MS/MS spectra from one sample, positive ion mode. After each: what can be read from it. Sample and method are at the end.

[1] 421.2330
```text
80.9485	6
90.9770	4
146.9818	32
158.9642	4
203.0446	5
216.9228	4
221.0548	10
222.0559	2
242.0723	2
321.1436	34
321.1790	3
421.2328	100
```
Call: Likely formula C18H39O7P ([M+Na]+, ion C18H39NaO7P+). Estimated probability 0.98. It comes off at 387 s.
Peak assignments: 421.2328 precursor | 321.1436 C12H27NaO6P+ (C6H12O lost) | 221.0548 C6H15NaO5P+ | 203.0446 C6H13NaO4P+ | 146.9818 C2H5NaO4P+
Candidates for C18H39O7P [M+Na]+, with the chance of each: Tri(butoxyethyl)phosphate, CCCCOCCOP(=O)(OCCOCCCC)OCCOCCCC (0.17) | none of these (0.83)

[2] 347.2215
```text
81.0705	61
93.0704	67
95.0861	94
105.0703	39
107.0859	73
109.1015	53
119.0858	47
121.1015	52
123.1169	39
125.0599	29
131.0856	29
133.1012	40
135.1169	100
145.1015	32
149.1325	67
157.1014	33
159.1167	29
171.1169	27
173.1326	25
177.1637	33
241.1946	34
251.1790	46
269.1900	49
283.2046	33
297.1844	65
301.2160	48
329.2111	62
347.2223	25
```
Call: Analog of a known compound (COC(=O)C1(C)CCCC2(C)C3CCC4CC3(CCC12)CC4C(=O)O); mass difference -2.0157, -H2. 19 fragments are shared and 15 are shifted. So [M+H]+ of C21H30O4. The formula is firmer than the structure. It comes off at 387 s.
Peak assignments: 347.2223 precursor | 329.2111 C21H29O3+ (H2O lost) | 301.2160 C20H29O2+ (CH2O2 lost) | 269.1900 C19H25O+ (C2H6O3 lost) | 173.1326 C13H17+ (C8H14O4 lost) | 171.1169 C13H15+ (C8H16O4 lost) | 159.1167 C12H15+ (C9H16O4 lost) | 157.1014 C12H13+ (C9H18O4 lost) | 149.1325 C11H17+ (C10H14O4 lost) | 145.1015 C11H13+ | 135.1169 C10H15+ | 133.1012 C10H13+ | 131.0856 C10H11+ | 123.1169 C9H15+ | 121.1015 C9H13+ | 119.0858 C9H11+ | 109.1015 C8H13+ | 107.0859 C8H11+ | 105.0703 C8H9+ | 95.0861 C7H11+ | 93.0704 C7H9+ | 81.0705 C6H9+

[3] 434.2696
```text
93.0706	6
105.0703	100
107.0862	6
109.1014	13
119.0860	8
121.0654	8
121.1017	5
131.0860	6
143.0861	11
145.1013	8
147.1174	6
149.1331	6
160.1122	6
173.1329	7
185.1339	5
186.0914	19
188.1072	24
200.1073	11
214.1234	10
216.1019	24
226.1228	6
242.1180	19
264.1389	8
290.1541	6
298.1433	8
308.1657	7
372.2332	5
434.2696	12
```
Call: Ion formula probably C28H36NO3+. Estimated probability 0.80. It comes off at 359 s.
Peak assignments: 434.2696 precursor | 372.2332 C26H30NO+ (C2H6O2 lost) | 308.1657 C20H22NO2+ (C8H14O lost) | 290.1541 C20H20NO+ (C8H16O2 lost) | 264.1389 C18H18NO+ (C10H18O2 lost) | 242.1180 C15H16NO2+ (C13H20O lost) | 226.1228 C15H16NO+ | 216.1019 C13H14NO2+ | 214.1234 C14H16NO+ | 200.1073 C13H14NO+ | 188.1072 C12H14NO+ | 186.0914 C12H12NO+ | 185.1339 C14H17+ | 173.1329 C13H17+ | 160.1122 C11H14N+ | 149.1331 C11H17+ | 147.1174 C11H15+ | 145.1013 C11H13+ | 143.0861 C11H11+ | 131.0860 C10H11+ | 121.1017 C9H13+ | 121.0654 C8H9O+ | 119.0860 C9H11+ | 109.1014 C8H13+ | 107.0862 C8H11+ | 105.0703 C8H9+ | 93.0706 C7H9+

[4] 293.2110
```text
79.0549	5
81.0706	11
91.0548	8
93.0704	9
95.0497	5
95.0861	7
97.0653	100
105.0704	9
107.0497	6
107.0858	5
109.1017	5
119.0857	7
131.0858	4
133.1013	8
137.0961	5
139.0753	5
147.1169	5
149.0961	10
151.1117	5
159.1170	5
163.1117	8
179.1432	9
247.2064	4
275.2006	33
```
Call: Composition C18H29O3+; not identified further. Estimated probability 1.00. It comes off at 364 s.
Peak assignments: 275.2006 C18H27O2+ (H2O lost) | 247.2064 C17H27O+ (CH2O2 lost) | 179.1432 C12H19O+ (C6H10O2 lost) | 163.1117 C11H15O+ (C7H14O2 lost) | 159.1170 C12H15+ (C6H14O3 lost) | 151.1117 C10H15O+ (C8H14O2 lost) | 149.0961 C10H13O+ (C8H16O2 lost) | 147.1169 C11H15+ (C7H14O3 lost) | 139.0753 C8H11O2+ (C10H18O lost) | 137.0961 C9H13O+ (C9H16O2 lost) | 133.1013 C10H13+ (C8H16O3 lost) | 131.0858 C10H11+ (C8H18O3 lost) | 119.0857 C9H11+ (C9H18O3 lost) | 109.1017 C8H13+ (C10H16O3 lost) | 107.0858 C8H11+ (C10H18O3 lost) | 107.0497 C7H7O+ (C11H22O2 lost) | 105.0704 C8H9+ (C10H20O3 lost) | 97.0653 C6H9O+ (C12H20O2 lost) | 95.0861 C7H11+ (C11H18O3 lost) | 95.0497 C6H7O+ (C12H22O2 lost) | 93.0704 C7H9+ | 91.0548 C7H7+ | 81.0706 C6H9+ | 79.0549 C6H7+

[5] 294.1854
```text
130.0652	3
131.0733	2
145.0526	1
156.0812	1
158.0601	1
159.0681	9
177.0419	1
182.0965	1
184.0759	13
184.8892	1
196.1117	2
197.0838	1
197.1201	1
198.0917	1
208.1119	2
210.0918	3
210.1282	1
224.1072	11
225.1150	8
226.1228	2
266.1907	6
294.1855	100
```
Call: Level 4: C20H23NO | [M+H]+. It comes off at 358 s.
Peak assignments: 294.1855 precursor | 266.1907 C19H24N+ (CO lost) | 226.1228 C15H16NO+ (C5H8 lost) | 225.1150 C15H15NO+• | 224.1072 C15H14NO+ (C5H10 lost) | 210.1282 C15H16N+ (C5H8O lost) | 210.0918 C14H12NO+ (C6H12 lost) | 208.1119 C15H14N+ (C5H10O lost) | 198.0917 C13H12NO+ (C7H12 lost) | 196.1117 C14H14N+ (C6H10O lost) | 184.0759 C12H10NO+ (C8H14 lost) | 182.0965 C13H12N+ (C7H12O lost) | 159.0681 C10H9NO+• | 158.0601 C10H8NO+ (C10H16 lost) | 156.0812 C11H10N+ (C9H14O lost) | 131.0733 C9H9N+• | 130.0652 C9H8N+ (C11H16O lost)

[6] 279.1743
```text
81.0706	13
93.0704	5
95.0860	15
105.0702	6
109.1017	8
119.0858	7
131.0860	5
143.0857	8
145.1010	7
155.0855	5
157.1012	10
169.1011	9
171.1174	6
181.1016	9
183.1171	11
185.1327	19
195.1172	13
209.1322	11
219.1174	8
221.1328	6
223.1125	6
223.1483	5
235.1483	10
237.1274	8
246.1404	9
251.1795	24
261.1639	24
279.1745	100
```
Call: Composition C20H23O+; not identified further. Estimated probability 0.97. It comes off at 365 s.
Peak assignments: 279.1745 precursor | 261.1639 C20H21+ (H2O lost) | 251.1795 C19H23+ (CO lost) | 246.1404 C19H18+• | 237.1274 C17H17O+ (C3H6 lost) | 235.1483 C18H19+ (C2H4O lost) | 223.1483 C17H19+ (C3H4O lost) | 223.1125 C16H15O+ (C4H8 lost) | 221.1328 C17H17+ (C3H6O lost) | 219.1174 C17H15+ (C3H8O lost) | 209.1322 C16H17+ (C4H6O lost) | 195.1172 C15H15+ (C5H8O lost) | 185.1327 C14H17+ (C6H6O lost) | 183.1171 C14H15+ (C6H8O lost) | 181.1016 C14H13+ (C6H10O lost) | 171.1174 C13H15+ (C7H8O lost) | 169.1011 C13H13+ (C7H10O lost) | 157.1012 C12H13+ (C8H10O lost) | 155.0855 C12H11+ (C8H12O lost) | 145.1010 C11H13+ (C9H10O lost) | 143.0857 C11H11+ (C9H12O lost) | 131.0860 C10H11+ (C10H12O lost) | 119.0858 C9H11+ (C11H12O lost) | 109.1017 C8H13+ (C12H10O lost) | 105.0702 C8H9+ (C12H14O lost) | 95.0860 C7H11+ (C13H12O lost) | 93.0704 C7H9+ (C13H14O lost) | 81.0706 C6H9+ (C14H14O lost)

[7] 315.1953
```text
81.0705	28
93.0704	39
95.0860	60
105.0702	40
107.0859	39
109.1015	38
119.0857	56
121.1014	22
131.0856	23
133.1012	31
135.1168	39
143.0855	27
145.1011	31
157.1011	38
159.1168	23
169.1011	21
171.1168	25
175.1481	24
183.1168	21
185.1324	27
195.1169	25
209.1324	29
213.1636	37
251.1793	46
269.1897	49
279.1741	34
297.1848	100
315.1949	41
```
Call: Composition C20H27O3+; not identified further. Estimated probability 1.00. It comes off at 364 s.
Peak assignments: 315.1949 precursor | 297.1848 C20H25O2+ (H2O lost) | 279.1741 C20H23O+ (2 H2O lost) | 269.1897 C19H25O+ (CH2O2 lost) | 251.1793 C19H23+ (CH2O2 + H2O lost) | 213.1636 C16H21+ (C4H6O3 lost) | 209.1324 C16H17+ (C4H10O3 lost) | 195.1169 C15H15+ (C5H12O3 lost) | 185.1324 C14H17+ (C6H10O3 lost) | 183.1168 C14H15+ (C6H12O3 lost) | 175.1481 C13H19+ (C7H8O3 lost) | 171.1168 C13H15+ (C7H12O3 lost) | 169.1011 C13H13+ (C7H14O3 lost) | 159.1168 C12H15+ (C8H12O3 lost) | 157.1011 C12H13+ (C8H14O3 lost) | 145.1011 C11H13+ (C9H14O3 lost) | 143.0855 C11H11+ (C9H16O3 lost) | 135.1168 C10H15+ (C10H12O3 lost) | 133.1012 C10H13+ (C10H14O3 lost) | 131.0856 C10H11+ (C10H16O3 lost) | 121.1014 C9H13+ (C11H14O3 lost) | 119.0857 C9H11+ (C11H16O3 lost) | 109.1015 C8H13+ | 107.0859 C8H11+ | 105.0702 C8H9+ | 95.0860 C7H11+ | 93.0704 C7H9+ | 81.0705 C6H9+

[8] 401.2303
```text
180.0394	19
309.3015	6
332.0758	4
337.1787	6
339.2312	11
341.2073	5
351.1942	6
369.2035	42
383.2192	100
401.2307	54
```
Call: Likely formula C22H34O5 ([M+Na]+, ion C22H34NaO5+). Estimated probability 0.95. It comes off at 377 s.
Peak assignments: 401.2307 precursor | 383.2192 C22H32NaO4+ (H2O lost) | 369.2035 C21H30NaO4+ (CH4O lost) | 339.2312 C21H32NaO2+ (CH2O3 lost)

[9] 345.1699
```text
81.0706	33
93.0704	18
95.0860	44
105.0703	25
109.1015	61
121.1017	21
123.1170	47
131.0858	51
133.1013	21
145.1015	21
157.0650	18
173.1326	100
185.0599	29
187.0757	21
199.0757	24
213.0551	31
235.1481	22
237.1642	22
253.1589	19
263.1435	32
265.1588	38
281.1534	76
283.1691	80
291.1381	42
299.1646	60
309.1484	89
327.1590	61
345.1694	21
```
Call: Composition C20H25O5+; not identified further. Estimated probability 1.00. It comes off at 384 s.
Peak assignments: 345.1694 precursor | 327.1590 C20H23O4+ (H2O lost) | 309.1484 C20H21O3+ (2 H2O lost) | 299.1646 C19H23O3+ (CH2O2 lost) | 291.1381 C20H19O2+ (3 H2O lost) | 283.1691 C19H23O2+ (CH2O3 lost) | 281.1534 C19H21O2+ (CH2O2 + H2O lost) | 265.1588 C19H21O+ (CH4O4 lost) | 263.1435 C19H19O+ (CH6O4 lost) | 253.1589 C18H21O+ (C2H4O4 lost) | 237.1642 C18H21+ (C2H4O5 lost) | 235.1481 C18H19+ (C2H6O5 lost) | 213.0551 C13H9O3+ (C7H16O2 lost) | 199.0757 C13H11O2+ (C7H14O3 lost) | 187.0757 C12H11O2+ (C8H14O3 lost) | 185.0599 C12H9O2+ (C8H16O3 lost) | 173.1326 C13H17+ (C7H8O5 lost) | 157.0650 C11H9O+ (C9H16O4 lost) | 145.1015 C11H13+ | 133.1013 C10H13+ | 131.0858 C10H11+ | 123.1170 C9H15+ | 121.1017 C9H13+ | 109.1015 C8H13+ | 105.0703 C8H9+ | 95.0860 C7H11+ | 93.0704 C7H9+ | 81.0706 C6H9+

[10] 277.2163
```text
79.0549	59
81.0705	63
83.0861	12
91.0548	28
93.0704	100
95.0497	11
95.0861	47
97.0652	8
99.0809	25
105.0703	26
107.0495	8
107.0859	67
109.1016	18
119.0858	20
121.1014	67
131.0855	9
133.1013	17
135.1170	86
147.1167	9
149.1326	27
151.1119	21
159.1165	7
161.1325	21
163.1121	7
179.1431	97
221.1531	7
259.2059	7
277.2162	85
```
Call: Composition C18H29O2+; not identified further. Estimated probability 1.00. It comes off at 383 s.
Peak assignments: 277.2162 precursor | 259.2059 C18H27O+ (H2O lost) | 179.1431 C12H19O+ (C6H10O lost) | 163.1121 C11H15O+ (C7H14O lost) | 161.1325 C12H17+ (C6H12O2 lost) | 159.1165 C12H15+ (C6H14O2 lost) | 151.1119 C10H15O+ (C8H14O lost) | 149.1326 C11H17+ (C7H12O2 lost) | 147.1167 C11H15+ (C7H14O2 lost) | 135.1170 C10H15+ (C8H14O2 lost) | 133.1013 C10H13+ (C8H16O2 lost) | 131.0855 C10H11+ (C8H18O2 lost) | 121.1014 C9H13+ (C9H16O2 lost) | 119.0858 C9H11+ (C9H18O2 lost) | 109.1016 C8H13+ (C10H16O2 lost) | 107.0859 C8H11+ (C10H18O2 lost) | 107.0495 C7H7O+ (C11H22O lost) | 105.0703 C8H9+ (C10H20O2 lost) | 99.0809 C6H11O+ (C12H18O lost) | 97.0652 C6H9O+ (C12H20O lost) | 95.0861 C7H11+ (C11H18O2 lost) | 95.0497 C6H7O+ (C12H22O lost) | 93.0704 C7H9+ (C11H20O2 lost) | 91.0548 C7H7+ (C11H22O2 lost) | 83.0861 C6H11+ (C12H18O2 lost) | 81.0705 C6H9+ (C12H20O2 lost) | 79.0549 C6H7+ (C12H22O2 lost)

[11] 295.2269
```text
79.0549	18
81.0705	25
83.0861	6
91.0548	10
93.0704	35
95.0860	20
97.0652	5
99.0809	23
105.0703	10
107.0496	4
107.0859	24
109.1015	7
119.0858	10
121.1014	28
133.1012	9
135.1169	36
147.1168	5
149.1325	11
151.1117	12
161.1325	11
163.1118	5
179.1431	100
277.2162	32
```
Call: [M+H]+ of FA 18:3;O, C18H30O3; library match, given at the level the spectrum supports. It comes off at 383 s.
Peak assignments: 277.2162 C18H29O2+ (H2O lost) | 179.1431 C12H19O+ (C6H12O2 lost) | 163.1118 C11H15O+ (C7H16O2 lost) | 161.1325 C12H17+ (C6H14O3 lost) | 151.1117 C10H15O+ (C8H16O2 lost) | 149.1325 C11H17+ (C7H14O3 lost) | 147.1168 C11H15+ (C7H16O3 lost) | 135.1169 C10H15+ (C8H16O3 lost) | 133.1012 C10H13+ (C8H18O3 lost) | 121.1014 C9H13+ (C9H18O3 lost) | 119.0858 C9H11+ (C9H20O3 lost) | 109.1015 C8H13+ (C10H18O3 lost) | 107.0859 C8H11+ (C10H20O3 lost) | 105.0703 C8H9+ (C10H22O3 lost) | 99.0809 C6H11O+ (C12H20O2 lost) | 97.0652 C6H9O+ (C12H22O2 lost) | 95.0860 C7H11+ | 93.0704 C7H9+ | 91.0548 C7H7+ | 83.0861 C6H11+ | 81.0705 C6H9+ | 79.0549 C6H7+

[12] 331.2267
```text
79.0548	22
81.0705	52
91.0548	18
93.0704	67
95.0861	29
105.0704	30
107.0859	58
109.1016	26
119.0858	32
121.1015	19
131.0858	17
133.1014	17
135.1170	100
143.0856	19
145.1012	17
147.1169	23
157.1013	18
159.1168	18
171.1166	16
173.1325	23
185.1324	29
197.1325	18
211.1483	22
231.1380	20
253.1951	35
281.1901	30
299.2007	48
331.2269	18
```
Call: Composition C21H31O3+; not identified further. Estimated probability 1.00. It comes off at 379 s.
Peak assignments: 331.2269 precursor | 299.2007 C20H27O2+ (CH4O lost) | 281.1901 C20H25O+ (CH6O2 lost) | 253.1951 C19H25+ (C2H6O3 lost) | 231.1380 C15H19O2+ (C6H12O lost) | 211.1483 C16H19+ (C5H12O3 lost) | 197.1325 C15H17+ (C6H14O3 lost) | 185.1324 C14H17+ (C7H14O3 lost) | 173.1325 C13H17+ (C8H14O3 lost) | 171.1166 C13H15+ (C8H16O3 lost) | 159.1168 C12H15+ (C9H16O3 lost) | 157.1013 C12H13+ (C9H18O3 lost) | 147.1169 C11H15+ (C10H16O3 lost) | 145.1012 C11H13+ (C10H18O3 lost) | 143.0856 C11H11+ (C10H20O3 lost) | 135.1170 C10H15+ (C11H16O3 lost) | 133.1014 C10H13+ (C11H18O3 lost) | 131.0858 C10H11+ | 121.1015 C9H13+ | 119.0858 C9H11+ | 109.1016 C8H13+ | 107.0859 C8H11+ | 105.0704 C8H9+ | 95.0861 C7H11+ | 93.0704 C7H9+ | 91.0548 C7H7+ | 81.0705 C6H9+ | 79.0548 C6H7+

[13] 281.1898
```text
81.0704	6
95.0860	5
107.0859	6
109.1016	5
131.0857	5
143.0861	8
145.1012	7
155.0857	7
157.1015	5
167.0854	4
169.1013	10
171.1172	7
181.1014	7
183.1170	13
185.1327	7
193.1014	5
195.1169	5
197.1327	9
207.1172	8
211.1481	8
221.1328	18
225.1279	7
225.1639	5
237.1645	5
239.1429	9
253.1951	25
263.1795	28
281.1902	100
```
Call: Composition C20H25O+; not identified further. Estimated probability 0.99. It comes off at 360 s.
Peak assignments: 281.1902 precursor | 263.1795 C20H23+ (H2O lost) | 253.1951 C19H25+ (CO lost) | 239.1429 C17H19O+ (C3H6 lost) | 237.1645 C18H21+ (C2H4O lost) | 225.1639 C17H21+ (C3H4O lost) | 225.1279 C16H17O+ (C4H8 lost) | 221.1328 C17H17+ (C3H8O lost) | 211.1481 C16H19+ (C4H6O lost) | 207.1172 C16H15+ (C4H10O lost) | 197.1327 C15H17+ (C5H8O lost) | 195.1169 C15H15+ (C5H10O lost) | 193.1014 C15H13+ (C5H12O lost) | 185.1327 C14H17+ (C6H8O lost) | 183.1170 C14H15+ (C6H10O lost) | 181.1014 C14H13+ (C6H12O lost) | 171.1172 C13H15+ (C7H10O lost) | 169.1013 C13H13+ (C7H12O lost) | 167.0854 C13H11+ (C7H14O lost) | 157.1015 C12H13+ (C8H12O lost) | 155.0857 C12H11+ (C8H14O lost) | 145.1012 C11H13+ (C9H12O lost) | 143.0861 C11H11+ (C9H14O lost) | 131.0857 C10H11+ (C10H14O lost) | 109.1016 C8H13+ (C12H12O lost) | 107.0859 C8H11+ (C12H14O lost) | 95.0860 C7H11+ (C13H14O lost) | 81.0704 C6H9+

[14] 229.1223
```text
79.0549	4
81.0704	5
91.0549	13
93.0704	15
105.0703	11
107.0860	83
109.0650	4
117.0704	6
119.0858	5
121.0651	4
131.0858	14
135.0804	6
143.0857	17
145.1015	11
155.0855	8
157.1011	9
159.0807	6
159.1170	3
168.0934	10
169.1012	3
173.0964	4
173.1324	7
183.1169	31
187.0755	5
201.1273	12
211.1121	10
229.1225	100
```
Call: Composition C15H17O2+; not identified further. Estimated probability 1.00. It comes off at 365 s.
Peak assignments: 229.1225 precursor | 211.1121 C15H15O+ (H2O lost) | 201.1273 C14H17O+ (CO lost) | 187.0755 C12H11O2+ (C3H6 lost) | 183.1169 C14H15+ (CH2O2 lost) | 173.1324 C13H17+ (C2O2 lost) | 173.0964 C12H13O+ (C3H4O lost) | 169.1012 C13H13+ (C2H4O2 lost) | 168.0934 C13H12+• | 159.1170 C12H15+ (C3H2O2 lost) | 159.0807 C11H11O+ (C4H6O lost) | 157.1011 C12H13+ (C3H4O2 lost) | 155.0855 C12H11+ (C3H6O2 lost) | 145.1015 C11H13+ (C4H4O2 lost) | 143.0857 C11H11+ (C4H6O2 lost) | 135.0804 C9H11O+ (C6H6O lost) | 131.0858 C10H11+ (C5H6O2 lost) | 121.0651 C8H9O+ (C7H8O lost) | 119.0858 C9H11+ (C6H6O2 lost) | 117.0704 C9H9+ (C6H8O2 lost) | 109.0650 C7H9O+ (C8H8O lost) | 107.0860 C8H11+ (C7H6O2 lost) | 105.0703 C8H9+ (C7H8O2 lost) | 93.0704 C7H9+ (C8H8O2 lost) | 91.0549 C7H7+ (C8H10O2 lost) | 81.0704 C6H9+ (C9H8O2 lost) | 79.0549 C6H7+ (C9H10O2 lost)

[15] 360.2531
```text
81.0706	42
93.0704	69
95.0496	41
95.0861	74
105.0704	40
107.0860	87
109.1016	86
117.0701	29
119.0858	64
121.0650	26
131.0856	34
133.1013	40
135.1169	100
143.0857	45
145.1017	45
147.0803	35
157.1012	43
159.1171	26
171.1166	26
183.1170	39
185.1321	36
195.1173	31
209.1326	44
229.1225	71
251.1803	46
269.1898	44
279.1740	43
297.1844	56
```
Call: Composition C22H34NO3+; not identified further. Estimated probability 0.94. It comes off at 365 s.
Peak assignments: 279.1740 C20H23O+ (C2H11NO2 lost) | 269.1898 C19H25O+ (C3H9NO2 lost) | 251.1803 C19H23+ (C3H11NO3 lost) | 229.1225 C15H17O2+ (C7H17NO lost) | 195.1173 C15H15+ (C7H19NO3 lost) | 185.1321 C14H17+ (C8H17NO3 lost) | 183.1170 C14H15+ (C8H19NO3 lost) | 171.1166 C13H15+ (C9H19NO3 lost) | 159.1171 C12H15+ | 157.1012 C12H13+ | 147.0803 C10H11O+ | 145.1017 C11H13+ | 143.0857 C11H11+ | 135.1169 C10H15+ | 133.1013 C10H13+ | 131.0856 C10H11+ | 121.0650 C8H9O+ | 119.0858 C9H11+ | 117.0701 C9H9+ | 109.1016 C8H13+ | 107.0860 C8H11+ | 105.0704 C8H9+ | 95.0861 C7H11+ | 95.0496 C6H7O+ | 93.0704 C7H9+ | 81.0706 C6H9+

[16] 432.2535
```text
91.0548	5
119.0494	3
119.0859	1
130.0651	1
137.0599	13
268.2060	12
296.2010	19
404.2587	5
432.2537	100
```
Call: Best formula C28H33NO3 as [M+H]+; not identified further. It comes off at 385 s.
Peak assignments: 432.2537 precursor | 404.2587 C27H34NO2+ (CO lost) | 296.2010 C20H26NO+ (C8H8O2 lost) | 268.2060 C19H26N+ (C9H8O3 lost) | 137.0599 C8H9O2+ | 130.0651 C9H8N+ | 119.0859 C9H11+ | 119.0494 C8H7O+ | 91.0548 C7H7+

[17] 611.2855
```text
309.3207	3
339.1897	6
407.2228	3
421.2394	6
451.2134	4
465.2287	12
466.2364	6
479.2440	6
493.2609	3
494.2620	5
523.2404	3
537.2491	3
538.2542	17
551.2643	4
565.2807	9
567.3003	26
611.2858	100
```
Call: Likely formula C35H38N4O6 ([M+H]+, ion C35H39N4O6+). Class: Tetrapyrroles and derivatives. Estimated probability 0.97. It comes off at 382 s.
Peak assignments: 611.2858 precursor | 567.3003 C34H39N4O4+ (CO2 lost) | 565.2807 C34H37N4O4+ (CH2O2 lost) | 537.2491 C32H33N4O4+ (C3H6O2 lost)
Candidates for C35H38N4O6 [M+H]+, with the chance of each: CCC1=C(C)C2=NC1=CC1=NC(=C(CC(=O)OC)C3=NC(=CC4=NC(=C2)C(CC)=C4C)C(C)C3CCC(=O)O)C(C(=O)O)=C1C (in silico) (0.06) | CCC1c2cc3[nH]c4c(c3C)C(=O)C(C(=O)O)c4c3nc(cc4[nH]c(cc(n2)C1C)c(C(C)=O)c4C)C(C)C3CCC(=O)OC (0.06) | none of these (0.88)

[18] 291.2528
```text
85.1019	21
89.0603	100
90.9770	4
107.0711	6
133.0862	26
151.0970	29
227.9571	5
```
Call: Likely formula C16H34O4 ([M+H]+, ion C16H35O4+). Estimated probability 0.99. It comes off at 372 s.
Peak assignments: 151.0970 C6H15O4+ (C10H20 lost) | 107.0711 C4H11O3+ (C12H24O lost) | 85.1019 C6H13+
Candidates for C16H34O4 [M+H]+, with the chance of each: 2-[2-(2-decoxyethoxy)ethoxy]ethanol, CCCCCCCCCCOCCOCCOCCO (0.30) | 2-[2-[2-(8-methylnonoxy)ethoxy]ethoxy]ethanol, CC(C)CCCCCCCOCCOCCOCCO (0.16) | 2-[2-[2-(7-methylnonoxy)ethoxy]ethoxy]ethanol, CCC(C)CCCCCCOCCOCCOCCO (0.06) | 2-[2-[2-(3-methylnonoxy)ethoxy]ethoxy]ethanol, CCCCCCC(C)CCOCCOCCOCCO (0.06) | none of these (0.42)

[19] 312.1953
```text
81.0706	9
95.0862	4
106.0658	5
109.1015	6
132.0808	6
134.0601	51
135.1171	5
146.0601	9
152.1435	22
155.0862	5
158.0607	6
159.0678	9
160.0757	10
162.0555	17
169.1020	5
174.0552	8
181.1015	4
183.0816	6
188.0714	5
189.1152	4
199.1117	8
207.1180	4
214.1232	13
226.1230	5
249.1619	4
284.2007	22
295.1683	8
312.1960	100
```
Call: Likely formula C20H25NO2 ([M+H]+, ion C20H26NO2+). Estimated probability 0.79. It comes off at 367 s.
Peak assignments: 312.1960 precursor | 284.2007 C19H26NO+ (CO lost) | 226.1230 C15H16NO+ (C5H10O lost) | 214.1232 C14H16NO+ (C6H10O lost) | 207.1180 C16H15+ (C4H11NO2 lost) | 199.1117 C14H15O+ (C6H11NO lost) | 188.0714 C11H10NO2+ (C9H16 lost) | 183.0816 C13H11O+ (C7H15NO lost) | 181.1015 C14H13+ (C6H13NO2 lost) | 174.0552 C10H8NO2+ (C10H18 lost) | 169.1020 C13H13+ (C7H13NO2 lost) | 162.0555 C9H8NO2+ (C11H18 lost) | 160.0757 C10H10NO+ (C10H16O lost) | 159.0678 C10H9NO+• | 158.0607 C10H8NO+ (C10H18O lost) | 155.0862 C12H11+ (C8H15NO2 lost) | 152.1435 C10H18N+ (C10H8O2 lost) | 146.0601 C9H8NO+ (C11H18O lost) | 135.1171 C10H15+ (C10H11NO2 lost) | 134.0601 C8H8NO+ (C12H18O lost) | 132.0808 C9H10N+ (C11H16O2 lost) | 109.1015 C8H13+ | 106.0658 C7H8N+ | 95.0862 C7H11+ | 81.0706 C6H9+

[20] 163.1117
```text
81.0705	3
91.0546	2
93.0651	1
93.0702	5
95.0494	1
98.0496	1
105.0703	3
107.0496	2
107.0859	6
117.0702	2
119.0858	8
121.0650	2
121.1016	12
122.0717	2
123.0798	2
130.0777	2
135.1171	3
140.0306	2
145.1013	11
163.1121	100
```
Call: Composition C11H15O+; not identified further. Estimated probability 1.00. It comes off at 386 s.
Peak assignments: 163.1121 precursor | 145.1013 C11H13+ (H2O lost) | 135.1171 C10H15+ (CO lost) | 130.0777 C10H10+• | 121.1016 C9H13+ (C2H2O lost) | 121.0650 C8H9O+ (C3H6 lost) | 119.0858 C9H11+ (C2H4O lost) | 117.0702 C9H9+ (C2H6O lost) | 107.0859 C8H11+ (C3H4O lost) | 107.0496 C7H7O+ (C4H8 lost) | 105.0703 C8H9+ (C3H6O lost) | 95.0494 C6H7O+ (C5H8 lost) | 93.0702 C7H9+ (C4H6O lost) | 91.0546 C7H7+ (C4H8O lost) | 81.0705 C6H9+ (C5H6O lost)

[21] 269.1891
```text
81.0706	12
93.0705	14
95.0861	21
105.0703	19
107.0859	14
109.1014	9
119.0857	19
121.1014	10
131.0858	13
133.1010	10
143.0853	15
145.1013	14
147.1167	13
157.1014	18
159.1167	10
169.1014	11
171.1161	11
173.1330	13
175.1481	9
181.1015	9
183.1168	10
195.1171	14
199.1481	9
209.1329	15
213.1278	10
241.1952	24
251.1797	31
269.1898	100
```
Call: Composition C19H25O+; not identified further. Estimated probability 1.00. Possibly an in-source product of scan 15. It comes off at 364 s.
Peak assignments: 269.1898 precursor | 251.1797 C19H23+ (H2O lost) | 241.1952 C18H25+ (CO lost) | 213.1278 C15H17O+ (C4H8 lost) | 209.1329 C16H17+ (C3H8O lost) | 199.1481 C15H19+ (C4H6O lost) | 195.1171 C15H15+ (C4H10O lost) | 183.1168 C14H15+ (C5H10O lost) | 181.1015 C14H13+ (C5H12O lost) | 175.1481 C13H19+ (C6H6O lost) | 173.1330 C13H17+ (C6H8O lost) | 169.1014 C13H13+ (C6H12O lost) | 159.1167 C12H15+ (C7H10O lost) | 157.1014 C12H13+ (C7H12O lost) | 147.1167 C11H15+ (C8H10O lost) | 145.1013 C11H13+ (C8H12O lost) | 143.0853 C11H11+ (C8H14O lost) | 133.1010 C10H13+ (C9H12O lost) | 131.0858 C10H11+ (C9H14O lost) | 121.1014 C9H13+ (C10H12O lost) | 119.0857 C9H11+ (C10H14O lost) | 109.1014 C8H13+ (C11H12O lost) | 107.0859 C8H11+ (C11H14O lost) | 105.0703 C8H9+ (C11H16O lost) | 95.0861 C7H11+ (C12H14O lost) | 93.0705 C7H9+ (C12H16O lost) | 81.0706 C6H9+ (C13H16O lost)

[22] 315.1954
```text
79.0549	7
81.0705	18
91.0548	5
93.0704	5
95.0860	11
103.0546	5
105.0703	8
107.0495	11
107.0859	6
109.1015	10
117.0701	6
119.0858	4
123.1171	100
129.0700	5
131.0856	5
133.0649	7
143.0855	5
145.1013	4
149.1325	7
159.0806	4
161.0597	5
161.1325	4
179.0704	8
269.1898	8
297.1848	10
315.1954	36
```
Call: Composition C20H27O3+; not identified further. Estimated probability 1.00. It comes off at 386 s.
Peak assignments: 315.1954 precursor | 297.1848 C20H25O2+ (H2O lost) | 269.1898 C19H25O+ (CH2O2 lost) | 179.0704 C10H11O3+ (C10H16 lost) | 161.1325 C12H17+ (C8H10O3 lost) | 161.0597 C10H9O2+ (C10H18O lost) | 159.0806 C11H11O+ (C9H16O2 lost) | 149.1325 C11H17+ (C9H10O3 lost) | 145.1013 C11H13+ (C9H14O3 lost) | 143.0855 C11H11+ (C9H16O3 lost) | 133.0649 C9H9O+ (C11H18O2 lost) | 131.0856 C10H11+ (C10H16O3 lost) | 129.0700 C10H9+ (C10H18O3 lost) | 123.1171 C9H15+ (C11H12O3 lost) | 119.0858 C9H11+ (C11H16O3 lost) | 117.0701 C9H9+ (C11H18O3 lost) | 109.1015 C8H13+ | 107.0859 C8H11+ | 107.0495 C7H7O+ | 105.0703 C8H9+ | 103.0546 C8H7+ | 95.0860 C7H11+ | 93.0704 C7H9+ | 91.0548 C7H7+ | 81.0705 C6H9+ | 79.0549 C6H7+

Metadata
Source: Stachytarpheta cayennensis
Mass spectrometer: Q Exactive
Method: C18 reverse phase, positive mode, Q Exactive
Material: plant
Extract: methanol-water (4:1)
Latitude and longitude as deposited: 21.64 N, 158.07 W
Dataset: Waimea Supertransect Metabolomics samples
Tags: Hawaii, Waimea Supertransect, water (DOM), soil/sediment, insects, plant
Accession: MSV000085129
